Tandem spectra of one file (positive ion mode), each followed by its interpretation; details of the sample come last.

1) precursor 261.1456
{"mz": [84.0435,84.0801,86.0960,87.0308,102.0538,114.0554,126.0547,129.1011,130.0506,130.0878,131.0572,147.1133,148.0610,152.0677,166.0889,169.0723,182.1184,190.0689,200.0917,200.1286,214.1074,228.1235], "i": [20,62,100,11,19,11,15,20,11,17,12,10,16,10,13,11,23,13,19,71,17,30], "annotation": ["C4H6NO+ (loss of C7H15NO4)","C5H10N+ (loss of C6H11NO5)","C5H12N+ (loss of C6H9NO5)","","C4H8NO2+ (loss of C7H13NO3)","C5H8NO2+ (loss of C6H13NO3)","C6H8NO2+ (loss of C5H13NO3)","C6H13N2O+ (loss of C5H8O4)","","","","C6H15N2O2+ (loss of C5H6O3)","","","","C8H11NO3+•","","","C9H14NO4+ (loss of C2H7NO)","C10H18NO3+ (loss of CH3NO2)","C10H16NO4+ (loss of CH5NO)",""]}
Call: Likely formula C11H20N2O5 ([M+H]+, ion C11H21N2O5+). Class: Carboxylic acids and derivatives. (p = 0.93). It comes off at 67 s.

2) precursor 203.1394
{"mz": [82.0647,84.0432,84.0810,86.0960,87.0995,100.0205,130.0627,130.0855,147.0487,175.1206], "i": [3,7,14,100,5,10,6,5,3,3], "annotation": ["","C4H6NO+ (loss of C5H13NO2)","C5H10N+ (loss of C4H9NO3)","C5H12N+ (loss of C4H7NO3)","","","","C6H12NO2+ (loss of C3H7NO)","",""]}
Call: Likely formula C9H18N2O3 ([M+H]+, ion C9H19N2O3+). Class: Carboxylic acids and derivatives. (p = 0.93). It comes off at 69 s.
Chance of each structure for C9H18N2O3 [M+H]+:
  Ala-Ile, CCC(C)C(NC(=O)C(C)N)C(=O)O: 11%
  Ala-Leu, CC(C)CC(NC(=O)C(C)N)C(=O)O: 4%
  something else: 85%

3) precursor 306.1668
{"mz": [84.0442,84.0799,86.0958,98.0585,102.0558,104.0530,110.0695,110.0951,116.0704,127.0885,128.1073,141.0642,143.0809,150.0577,159.0776,161.0940,173.1287,174.1324,183.1127,219.1355,244.1184,272.1142], "i": [7,6,39,11,6,6,10,6,41,6,10,6,10,6,6,12,100,6,11,8,22,10], "annotation": ["C4H6NO+","C5H10N+","C5H12N+","","","","","C7H12N+ (loss of C5H12N2O6)","C5H10NO2+ (loss of C7H14N2O4)","","C7H14NO+ (loss of C5H10N2O5)","","C6H11N2O2+ (loss of C6H13NO4)","","","C9H11N3+•","C8H17N2O2+ (loss of C4H7NO4)","","C9H15N2O2+ (loss of C3H9NO4)","","C11H18NO5+ (loss of CH6N2O)",""]}
Call: Likely formula C12H23N3O6 ([M+H]+, ion C12H24N3O6+). (p = 0.92). It comes off at 72 s.
Chance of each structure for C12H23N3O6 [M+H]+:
  Ser-Thr-Val, CC(C)C(NC(=O)C(NC(=O)C(N)CO)C(C)O)C(=O)O: 41%
  something else: 59%

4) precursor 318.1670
{"mz": [84.0439,84.0796,86.0958,90.0541,101.0703,102.0544,110.0709,129.1014,130.0497,134.0441,142.1234,143.1172,147.0768,152.0556,155.0806,157.1339,175.1182,187.0708,187.1443,201.0879,201.1238,215.1409], "i": [48,10,100,15,16,45,14,14,42,9,29,59,9,15,18,10,13,31,79,65,26,12], "annotation": ["C4H6NO+","C5H10N+","C5H12N+","C3H8NO2+","C4H9N2O+","C4H8NO2+","C5H8N3+","C6H13N2O+ (loss of C7H11NO5)","C5H8NO3+ (loss of C8H16N2O3)","C4H8NO4+ (loss of C9H16N2O2)","","C7H15N2O+ (loss of C6H9NO5)","C5H11N2O3+ (loss of C8H13NO3)","C4H10NO5+ (loss of C9H14N2O)","C7H11N2O2+ (loss of C6H13NO4)","C8H17N2O+ (loss of C5H7NO5)","","C7H11N2O4+ (loss of C6H13NO2)","C9H19N2O2+ (loss of C4H5NO4)","C11H11N3O+•","C9H17N2O3+ (loss of C4H7NO3)",""]}
Call: Likely formula C13H23N3O6 ([M+H]+, ion C13H24N3O6+). (p = 0.97). It comes off at 75 s.

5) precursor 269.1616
{"mz": [83.0593,84.0810,91.0519,93.0441,95.0504,110.0704,111.0736,119.0488,123.0434,129.1029,136.0755,137.0453,137.0792,138.0468,147.0440,156.0758,160.0759,165.0543,166.0585,178.0837,182.0808,223.1067], "i": [3,4,8,6,3,61,6,24,32,3,100,93,11,4,15,4,6,65,4,5,17,4], "annotation": ["","","","C5H5N2+ (loss of C7H16N2O3)","","C5H8N3+ (loss of C7H13NO3)","","C8H7O+ (loss of C4H14N4O2)","C7H7O2+ (loss of C5H14N4O)","","C8H10NO+ (loss of C4H11N3O2)","C5H5N4O+ (loss of C7H16O2)","","","C9H7O2+ (loss of C3H14N4O)","C6H10N3O2+ (loss of C6H11NO)","C10H10NO+ (loss of C2H11N3O2)","C9H9O3+ (loss of C3H12N4)","","","C9H12NO3+ (loss of C3H9N3)",""]}
Call: Likely formula C12H20N4O3 ([M+H]+, ion C12H21N4O3+). Class: Carboxylic acids and derivatives. (p = 0.95). It comes off at 76 s.

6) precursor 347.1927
{"mz": [84.0433,84.0801,86.0960,102.0540,110.0691,116.0706,120.0648,129.1025,130.0491,131.0509,133.0599,135.0295,136.0624,147.0765,152.0563,173.1288,174.1314,175.1181,185.1663,201.1247,215.1383,260.1611], "i": [24,6,49,5,6,5,6,10,97,6,8,4,24,45,18,100,14,4,10,6,6,8], "annotation": ["C4H6NO+","C5H10N+","C5H12N+","C4H8NO2+","","C5H10NO2+","C4H10NO3+","C6H13N2O+","C5H8NO3+","","C4H9N2O3+","C5H3N4O+","C7H8N2O+•","C5H11N2O3+","","C8H17N2O2+ (loss of C6H10N2O4)","","C6H15N4O2+ (loss of C8H12O4)","","","C10H19N2O3+ (loss of C4H8N2O3)",""]}
Call: Likely formula C14H26N4O6 ([M+H]+, ion C14H27N4O6+). (p = 0.96). It comes off at 78 s.

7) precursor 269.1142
{"mz": [91.0542,95.0480,107.0494,110.0708,119.0495,121.0647,123.0437,135.0291,135.0675,136.0753,137.0459,137.0795,147.0437,148.0489,152.0566,153.0582,160.0768,165.0539,166.0577,178.0881,182.0822,223.1091], "i": [6,2,2,22,22,2,34,6,2,100,9,9,20,2,19,2,4,40,5,3,19,4], "annotation": ["C7H7+ (loss of C5H10N2O5)","C6H7O+ (loss of C6H10N2O4)","C7H7O+ (loss of C5H10N2O4)","","C8H7O+ (loss of C4H10N2O4)","C8H9O+ (loss of C4H8N2O4)","C7H7O2+ (loss of C5H10N2O3)","","","C8H10NO+ (loss of C4H7NO4)","","","C9H7O2+ (loss of C3H10N2O3)","","","","","C9H9O3+ (loss of C3H8N2O2)","","","",""]}
Call: Level 3: C12H16N2O5 | [M+H]+ | Ser-Tyr or isomer | NC(CO)C(=O)NC(Cc1ccc(O)cc1)C(=O)O. Compound class: Organic acids and derivatives / Carboxylic acids and derivatives. It comes off at 78 s.

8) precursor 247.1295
{"mz": [84.0438,84.0803,102.0543,103.0558,110.0703,112.0852,115.0872,116.0689,118.0857,130.0499,130.0966,137.1092,138.0895,142.1229,156.1017,158.0924,159.0943,175.1187,184.0974,185.1006,186.1122,230.1018], "i": [100,7,4,4,8,6,5,9,12,15,4,4,11,4,27,12,4,4,89,9,9,11], "annotation": ["C4H6NO+ (loss of C6H13NO4)","C5H10N+ (loss of C5H9NO5)","C4H8NO2+ (loss of C6H11NO3)","","","","C5H11N2O+ (loss of C5H8O4)","","C5H12NO2+ (loss of C5H7NO3)","C5H8NO3+ (loss of C5H11NO2)","","","","C8H16NO+ (loss of C2H3NO4)","C8H14NO2+ (loss of C2H5NO3)","","","","C9H14NO3+ (loss of CH5NO2)","","C9H16NO3+ (loss of CH3NO2)","C10H16NO5+ (loss of NH3)"]}
Call: Likely formula C10H18N2O5 ([M+H]+, ion C10H19N2O5+). Class: Carboxylic acids and derivatives. (p = 0.96). It comes off at 85 s.
Chance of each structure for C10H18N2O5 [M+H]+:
  gamma-glutamylvaline, CC(C)C(NC(=O)CCC(N)C(=O)O)C(=O)O: 45%
  2-amino-5-[[(1S)-1-carboxybutyl]amino]-5-oxopentanoic acid, CCCC(NC(=O)CCC(N)C(=O)O)C(=O)O: 5%
  something else: 50%

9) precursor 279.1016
{"mz": [84.0435,84.0791,85.0258,86.0959,102.0546,104.0524,110.0693,122.0604,129.1014,130.0499,130.0861,133.0315,134.0348,136.0755,140.0327,150.0577,165.0553,168.0658,170.0632,185.0900,199.1129,216.0706], "i": [95,14,7,18,23,47,13,14,23,25,9,100,7,18,8,41,9,37,11,7,7,19], "annotation": ["C4H6NO+ (loss of C6H13NO4S)","","","","C4H8NO2+ (loss of C6H11NO3S)","C4H10NS+ (loss of C6H9NO5)","","C7H8NO+ (loss of C3H11NO4S)","","C5H8NO3+ (loss of C5H11NO2S)","","C5H9O2S+ (loss of C5H10N2O3)","","","","C5H12NO2S+ (loss of C5H7NO3)","","C8H10NO3+ (loss of C2H9NO2S)","C8H12NOS+ (loss of C2H7NO4)","","",""]}
Call: Tentative: gamma-Glutamylmethionine (C10H18N2O5S, [M+H]+), CSCCC(NC(=O)CCC(N)C(=O)O)C(=O)O, or a close isomer. Compound class: Organic acids and derivatives / Carboxylic acids and derivatives. It comes off at 89 s.

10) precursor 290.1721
{"mz": [84.0430,84.0793,100.0757,101.0712,110.0691,118.0855,120.0810,127.0874,127.1214,143.1184,145.0975,155.0800,155.1185,167.0920,173.0914,173.1301,175.1180,183.1153,189.1225,201.1256,219.1323,224.9689], "i": [15,9,45,28,14,37,17,10,7,16,100,8,8,7,11,15,10,11,9,9,23,8], "annotation": ["","","C5H10NO+ (loss of C7H14N2O4)","C4H9N2O+ (loss of C8H15NO4)","","C5H12NO2+ (loss of C7H12N2O3)","C8H10N+ (loss of C4H14N2O5)","","","C7H15N2O+ (loss of C5H9NO4)","C6H13N2O2+ (loss of C6H11NO3)","","","","C7H13N2O3+ (loss of C5H11NO2)","","","","C8H17N2O3+ (loss of C4H7NO2)","","C9H19N2O4+ (loss of C3H5NO)",""]}
Call: Likely formula C12H23N3O5 ([M+H]+, ion C12H24N3O5+). Class: Carboxylic acids and derivatives. (p = 0.94). It comes off at 90 s.
Chance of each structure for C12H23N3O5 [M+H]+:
  Thr-Ala-Val, CC(NC(=O)C(N)C(C)O)C(=O)NC(C(=O)O)C(C)C: 52%
  something else: 48%

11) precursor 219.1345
{"mz": [84.0433,84.0790,86.0959,87.0993,93.0429,110.0701,110.0960,111.0757,128.1057,132.1011,133.1040,136.0738,144.1024,156.0797,172.0953,173.1290,174.1313], "i": [2,7,100,7,1,3,2,2,10,18,4,1,2,2,3,10,2], "annotation": ["C4H6NO+ (loss of C5H13NO3)","","C5H12N+ (loss of C4H7NO4)","","","","","","","C6H14NO2+ (loss of C3H5NO2)","","","C7H14NO2+ (loss of C2H5NO2)","","","C8H17N2O2+ (loss of CH2O2)",""]}
Call: Level 3: related to the [M+H]+ ion of Gly-Leu, CC(C)CC(NC(=O)CN)C(=O)O, with +CH2O (+30.0106 Da). Ion C9H19N2O4+, neutral C9H18N2O4. Treat the relationship as a lead only. Possibly an in-source product of scan 10. It comes off at 92 s.

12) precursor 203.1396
{"mz": [84.0801,86.0954,87.0966,91.0543,132.1018,156.1396], "i": [10,100,4,4,20,4], "annotation": ["C5H10N+ (loss of C4H9NO3)","C5H12N+ (loss of C4H7NO3)","","","C6H14NO2+ (loss of C3H5NO)",""]}
Call: Likely formula C9H18N2O3 ([M+H]+, ion C9H19N2O3+). Class: Carboxylic acids and derivatives. (p = 0.97). It comes off at 100 s.
Chance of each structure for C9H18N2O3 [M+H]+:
  Ala-Ile, CCC(C)C(NC(=O)C(C)N)C(=O)O: 12%
  Ala-Leu, CC(C)CC(NC(=O)C(C)N)C(=O)O: 4%
  something else: 84%

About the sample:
Species: Kyphosus hawaiiensis
Instrument: maXis
Study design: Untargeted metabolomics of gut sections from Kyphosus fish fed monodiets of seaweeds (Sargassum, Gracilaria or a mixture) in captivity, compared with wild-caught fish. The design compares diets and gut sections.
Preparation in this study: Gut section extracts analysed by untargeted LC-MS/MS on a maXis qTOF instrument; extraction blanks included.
Treatment: wild diet
Setting: wild-caught
Material: gut (foregut or midgut)
Dataset: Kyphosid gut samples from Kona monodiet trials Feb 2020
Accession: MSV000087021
